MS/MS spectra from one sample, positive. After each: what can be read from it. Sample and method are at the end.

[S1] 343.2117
(97.0648 280) C6H9O+,
(101.0597 137) C5H9O2+,
(109.1012 211) C8H13+,
(111.0804 406) C7H11O+,
(129.0546 164) C6H9O3+,
(139.0753 882) C8H11O2+,
(155.1066 141) C9H15O2+ loss of C9H16O4,
(157.0860 999) C8H13O3+ loss of C10H18O3,
(173.1173 151) C9H17O3+ loss of C9H14O3,
(311.1854 391) C17H27O5+ loss of CH4O
Which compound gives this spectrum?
Ion formula C18H31O6+; adduct and structure open. RT = 9.7 min

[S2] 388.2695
(97.0648 375) C6H9O+,
(111.0805 234) C7H11O+,
(125.0597 830) C7H9O2+,
(153.0911 818) C9H13O2+,
(155.1067 211) C9H15O2+,
(167.0703 999) C9H11O3+,
(171.1018 290) C9H15O3+,
(173.1175 184) C9H17O3+,
(185.0810 404) C9H13O4+,
(187.1328 206) C10H19O3+
Which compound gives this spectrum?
Best ion formula, uncertain: C20H38NO6+. RT = 9.7 min

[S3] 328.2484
(101.0598 207) C5H9O2+,
(109.1013 231) C8H13+,
(111.0805 233) C7H11O+,
(147.1169 215) C11H15+ loss of C7H19NO4,
(149.1326 350) C11H17+ loss of C7H17NO4,
(183.1017 258) C10H15O3+ loss of C8H19NO,
(257.1902 188) C18H25O+ loss of H9NO3,
(275.2008 722) C18H27O2+ loss of 2 H2O + NH3,
(293.2111 999) C18H29O3+ loss of H2O + NH3,
(311.2216 799) C18H31O4+ loss of NH3
Annotation?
Ion formula C18H34NO4+; adduct and structure open. RT = 9.8 min

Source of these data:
Source given for the study: environmental samples
Mass spectrometer: Q Exactive
Study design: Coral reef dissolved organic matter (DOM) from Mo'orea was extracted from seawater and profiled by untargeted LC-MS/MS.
Material: seawater DOM (PPL extract)
Method: Q Exactive LC-MS/MS, PPL extract
Setting: coral reef, Mo'orea
Study: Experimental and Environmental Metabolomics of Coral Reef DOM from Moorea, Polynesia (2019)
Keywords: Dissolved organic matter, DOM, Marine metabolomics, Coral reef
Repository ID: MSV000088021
